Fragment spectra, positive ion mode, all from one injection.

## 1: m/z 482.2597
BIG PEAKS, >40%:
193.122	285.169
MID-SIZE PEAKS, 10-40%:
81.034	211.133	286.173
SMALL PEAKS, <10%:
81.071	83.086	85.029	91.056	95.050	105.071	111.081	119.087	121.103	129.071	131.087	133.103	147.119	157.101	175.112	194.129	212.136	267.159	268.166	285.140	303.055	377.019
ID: Likely formula C21H36O11 ([M+NH4]+, ion C21H40NO11+). Confidence 0.97. tR 2.5 min.

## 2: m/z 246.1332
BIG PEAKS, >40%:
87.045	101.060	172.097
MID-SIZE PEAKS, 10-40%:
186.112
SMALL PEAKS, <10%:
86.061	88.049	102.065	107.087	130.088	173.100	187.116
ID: Likely formula C11H19NO5 ([M+H]+, ion C11H20NO5+). Likely class: Carboxylic acids and derivatives. Confidence 0.91. tR 2.6 min.
Ranked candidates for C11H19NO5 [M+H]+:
- CCC(=O)OCCN(CCOC(C)=O)C(C)=O (in silico): 0.14
- CCC(=O)N(CCOC(C)=O)CCOC(C)=O (in silico): 0.05
- something else: 0.81

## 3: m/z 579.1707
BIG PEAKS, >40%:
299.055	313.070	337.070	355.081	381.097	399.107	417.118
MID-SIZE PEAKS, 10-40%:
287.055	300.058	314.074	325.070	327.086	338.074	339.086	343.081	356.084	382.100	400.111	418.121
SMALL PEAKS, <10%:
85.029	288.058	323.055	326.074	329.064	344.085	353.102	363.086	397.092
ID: Likely formula C27H30O14 ([M+H]+, ion C27H31O14+). Likely class: Flavonoids. Confidence 1.00. tR 2.6 min.

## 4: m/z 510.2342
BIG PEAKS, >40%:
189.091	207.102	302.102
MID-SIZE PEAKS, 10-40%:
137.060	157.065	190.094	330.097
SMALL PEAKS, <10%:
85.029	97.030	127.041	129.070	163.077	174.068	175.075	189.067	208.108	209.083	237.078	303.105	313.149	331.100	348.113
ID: Composition C25H36NO10+; not identified further. Confidence 1.00. tR 2.7 min.

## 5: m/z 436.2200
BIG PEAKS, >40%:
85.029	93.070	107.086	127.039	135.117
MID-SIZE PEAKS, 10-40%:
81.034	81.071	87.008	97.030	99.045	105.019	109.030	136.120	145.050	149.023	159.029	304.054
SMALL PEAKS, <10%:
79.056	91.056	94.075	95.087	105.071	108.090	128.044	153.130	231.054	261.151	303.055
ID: Likely formula C19H30O10 ([M+NH4]+, ion C19H34NO10+). Confidence 0.98. tR 2.7 min.
Ranked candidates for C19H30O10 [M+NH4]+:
- CC(C)C1=CC(OC2OC(COC(=O)CC(=O)O)C(O)C(O)C2O)C(C)(O)CC1: 0.11
- CC(C)C1=C(OC2OC(COC(=O)CC(=O)O)C(O)C(O)C2O)CC(C)(O)CC1: 0.04
- something else: 0.85

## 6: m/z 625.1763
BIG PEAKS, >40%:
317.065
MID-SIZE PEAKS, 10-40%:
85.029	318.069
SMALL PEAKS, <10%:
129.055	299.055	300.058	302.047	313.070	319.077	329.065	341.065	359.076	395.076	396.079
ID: Neutral formula C28H32O16 ([M+H]+); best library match isorhamnetin-3-O-rutinoside, SMILES COc1cc(-c2oc3cc(O)cc(O)c3c(=O)c2OC2OC(COC3OC(C)C(O)C(O)C3O)C(O)C(O)C2O)ccc1O. Ambiguous: Isorhamnetin 3-O-neohesperidoside (COc1cc(-c2oc3cc(O)cc(O)c3c(=O)c2OC2OC(CO)C(O)C(O)C2OC2OC(C)C(O)C(O)C2O)ccc1O) fits too. Class: Phenylpropanoids and polyketides / Flavonoids. tR 2.8 min.

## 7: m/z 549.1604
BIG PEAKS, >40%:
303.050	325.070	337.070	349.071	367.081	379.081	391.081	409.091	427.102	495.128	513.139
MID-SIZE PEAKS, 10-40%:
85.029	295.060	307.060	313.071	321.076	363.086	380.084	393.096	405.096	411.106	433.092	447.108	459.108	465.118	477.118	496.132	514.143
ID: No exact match. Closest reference: Isoschaftoside, O=c1cc(-c2ccc(O)cc2)oc2c(C3OC(CO)C(O)C(O)C3O)c(O)c(C3OCC(O)C(O)C3O)c(O)c12 ([M+H]+ 565.1552), shifted by -15.9949 (-O). (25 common, 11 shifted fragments) Ion C26H29O13+, neutral C26H28O13. Probably one oxygen fewer (a deoxy form); the site is not known. Treat the relationship as a lead only. tR 2.8 min.

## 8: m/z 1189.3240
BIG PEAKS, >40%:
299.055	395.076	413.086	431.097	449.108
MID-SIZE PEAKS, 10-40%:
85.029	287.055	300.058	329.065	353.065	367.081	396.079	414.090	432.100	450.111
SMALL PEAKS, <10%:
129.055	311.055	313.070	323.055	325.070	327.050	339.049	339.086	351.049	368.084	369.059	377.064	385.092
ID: Composition C54H61O30+; not identified further. Likely class: Flavonoids. Confidence 0.99. tR 2.8 min.

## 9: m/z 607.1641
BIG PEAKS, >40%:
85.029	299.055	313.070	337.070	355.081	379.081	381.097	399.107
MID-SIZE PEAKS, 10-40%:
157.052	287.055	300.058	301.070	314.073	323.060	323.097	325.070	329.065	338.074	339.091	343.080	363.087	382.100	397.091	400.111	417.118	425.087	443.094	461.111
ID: Likely formula C28H30O15 ([M+H]+, ion C28H31O15+). Likely class: Flavonoids. Confidence 0.94. tR 2.8 min.

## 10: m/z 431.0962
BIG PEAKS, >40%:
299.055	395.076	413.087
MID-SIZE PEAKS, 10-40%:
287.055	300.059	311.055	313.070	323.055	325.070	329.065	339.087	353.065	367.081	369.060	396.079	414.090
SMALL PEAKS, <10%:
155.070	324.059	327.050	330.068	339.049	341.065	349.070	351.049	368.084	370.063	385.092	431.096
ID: Composition C21H19O10+; not identified further. Likely class: Flavonoids. Confidence 0.99. tR 2.8 min.

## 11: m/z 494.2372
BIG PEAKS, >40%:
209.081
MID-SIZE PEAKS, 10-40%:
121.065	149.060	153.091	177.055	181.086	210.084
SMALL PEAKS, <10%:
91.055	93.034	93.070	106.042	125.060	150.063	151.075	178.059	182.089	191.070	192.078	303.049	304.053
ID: Likely formula C25H32O9 ([M+NH4]+, ion C25H36NO9+). Confidence 0.99. tR 2.8 min.
Ranked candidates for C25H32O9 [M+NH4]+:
- COc1cc(C(OC(C)=O)C(C)Oc2c(OC)cc(C=CCO)cc2OC)cc(OC)c1OC: 0.12
- something else: 0.88

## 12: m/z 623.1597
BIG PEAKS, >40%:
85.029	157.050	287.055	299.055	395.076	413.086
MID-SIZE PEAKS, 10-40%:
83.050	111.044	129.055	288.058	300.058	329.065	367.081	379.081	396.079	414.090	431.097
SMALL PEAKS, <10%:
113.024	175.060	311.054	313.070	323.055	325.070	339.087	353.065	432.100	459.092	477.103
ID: Likely formula C28H30O16 ([M+H]+, ion C28H31O16+). Confidence 0.95. tR 2.9 min.

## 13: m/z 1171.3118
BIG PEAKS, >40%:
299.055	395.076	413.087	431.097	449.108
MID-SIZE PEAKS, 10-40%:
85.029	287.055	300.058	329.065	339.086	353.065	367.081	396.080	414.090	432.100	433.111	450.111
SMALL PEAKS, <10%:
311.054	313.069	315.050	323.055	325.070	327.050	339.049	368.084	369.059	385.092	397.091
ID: Composition C54H59O29+; not identified further. This ion alone may not settle the call. Confidence 0.96. tR 2.9 min.

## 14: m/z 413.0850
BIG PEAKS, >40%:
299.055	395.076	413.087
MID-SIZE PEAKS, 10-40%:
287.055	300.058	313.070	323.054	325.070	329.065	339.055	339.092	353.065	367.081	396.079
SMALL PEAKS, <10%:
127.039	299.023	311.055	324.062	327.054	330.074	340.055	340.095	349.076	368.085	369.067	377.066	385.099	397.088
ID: Composition C21H17O9+; not identified further. Confidence 0.99. tR 2.9 min.

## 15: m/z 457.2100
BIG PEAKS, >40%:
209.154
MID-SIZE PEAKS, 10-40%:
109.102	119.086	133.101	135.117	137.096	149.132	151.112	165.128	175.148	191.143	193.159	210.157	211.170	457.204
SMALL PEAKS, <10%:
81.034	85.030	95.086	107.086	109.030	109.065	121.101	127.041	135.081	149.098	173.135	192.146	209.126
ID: Composition C22H33O10+; not identified further. Confidence 0.99. tR 2.9 min.

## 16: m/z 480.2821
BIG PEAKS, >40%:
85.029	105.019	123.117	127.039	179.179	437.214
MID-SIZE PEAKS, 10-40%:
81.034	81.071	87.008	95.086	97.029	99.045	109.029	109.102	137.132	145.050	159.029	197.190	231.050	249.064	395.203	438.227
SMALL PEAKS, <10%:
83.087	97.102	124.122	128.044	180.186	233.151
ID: Likely formula C22H38O10 ([M+NH4]+, ion C22H42NO10+). Confidence 0.99. tR 2.9 min.

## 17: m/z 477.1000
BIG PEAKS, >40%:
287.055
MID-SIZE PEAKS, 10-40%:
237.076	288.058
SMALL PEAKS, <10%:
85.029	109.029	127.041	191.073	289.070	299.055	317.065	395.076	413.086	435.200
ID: Likely formula C22H20O12 ([M+H]+, ion C22H21O12+). Likely class: Flavonoids. Confidence 0.96. tR 2.9 min.
Ranked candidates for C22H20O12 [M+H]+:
- O=C(O)CC1OC(Oc2c(-c3ccc(O)cc3)oc3cc(O)cc(O)c3c2=O)C(O)C(O)C1O: 0.16
- something else: 0.84

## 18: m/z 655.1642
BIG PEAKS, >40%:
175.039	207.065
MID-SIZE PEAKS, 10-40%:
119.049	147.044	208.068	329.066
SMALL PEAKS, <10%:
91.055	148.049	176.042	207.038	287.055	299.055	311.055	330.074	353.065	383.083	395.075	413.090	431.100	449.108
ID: Likely formula C32H30O15 ([M+H]+, ion C32H31O15+). Likely class: Flavonoids. Confidence 0.97. tR 3.0 min.
Ranked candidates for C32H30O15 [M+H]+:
- COc1cc(C=CC(=O)OC2C(c3c(O)cc4oc(-c5ccc(O)c(O)c5)cc(=O)c4c3O)OC(CO)C(O)C2O)cc(OC)c1O (in silico): 0.16
- COc1cc(C=CC(=O)Oc2cc3oc(-c4ccc(O)c(O)c4)cc(=O)c3c(O)c2C2OC(CO)C(O)C(O)C2O)cc(OC)c1O (in silico): 0.05
- something else: 0.79

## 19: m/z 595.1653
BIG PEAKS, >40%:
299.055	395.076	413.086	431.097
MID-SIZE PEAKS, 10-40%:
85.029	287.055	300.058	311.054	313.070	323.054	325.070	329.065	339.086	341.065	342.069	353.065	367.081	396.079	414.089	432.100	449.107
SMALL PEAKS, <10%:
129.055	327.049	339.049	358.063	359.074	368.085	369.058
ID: Composition C27H31O15+; not identified further. Confidence 1.00. tR 3.0 min.

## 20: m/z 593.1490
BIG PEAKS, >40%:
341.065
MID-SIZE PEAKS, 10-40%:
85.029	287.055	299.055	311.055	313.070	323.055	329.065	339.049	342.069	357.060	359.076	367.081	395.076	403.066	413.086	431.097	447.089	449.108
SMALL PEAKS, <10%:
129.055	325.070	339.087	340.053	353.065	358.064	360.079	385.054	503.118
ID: Likely formula C27H28O15 ([M+H]+, ion C27H29O15+). Likely class: Flavonoids. Confidence 0.97. tR 3.0 min.

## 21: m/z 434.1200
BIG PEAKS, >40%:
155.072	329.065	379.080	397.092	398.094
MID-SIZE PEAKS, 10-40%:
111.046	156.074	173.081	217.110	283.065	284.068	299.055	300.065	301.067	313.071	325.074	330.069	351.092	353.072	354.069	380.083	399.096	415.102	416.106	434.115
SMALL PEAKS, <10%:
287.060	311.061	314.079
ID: The ion is best explained as C18H15F3N7O3+. tR 3.0 min.

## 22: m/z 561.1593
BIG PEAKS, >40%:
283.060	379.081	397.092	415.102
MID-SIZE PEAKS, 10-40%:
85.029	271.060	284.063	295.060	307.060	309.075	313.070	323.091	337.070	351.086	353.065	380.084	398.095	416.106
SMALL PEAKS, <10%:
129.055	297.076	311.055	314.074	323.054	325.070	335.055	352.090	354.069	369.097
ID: [M+H]+ of C27H28O13: cassiaoccidentalin A, CC1OC(c2c(O)cc3oc(-c4ccc(O)cc4)cc(=O)c3c2O)C(OC2OC(C)C(O)C(O)C2O)C(=O)C1O, or an isomer much like it. Likely class: Flavonoids. Confidence 0.92. tR 3.0 min.
Ranked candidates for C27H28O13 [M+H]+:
- cassiaoccidentalin A, CC1OC(c2c(O)cc3oc(-c4ccc(O)cc4)cc(=O)c3c2O)C(OC2OC(C)C(O)C(O)C2O)C(=O)C1O: 0.17
- CC1OC(c2c(O)cc(O)c3c(=O)cc(-c4ccc(O)cc4)oc23)C(OC2OC(C)C(O)C(O)C2O)C(=O)C1O: 0.04
- something else: 0.79

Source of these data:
Organism or sample type: Zea mays
Instrument: Q-Exactive
Run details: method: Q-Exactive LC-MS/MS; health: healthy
Title: 3D-Maize I
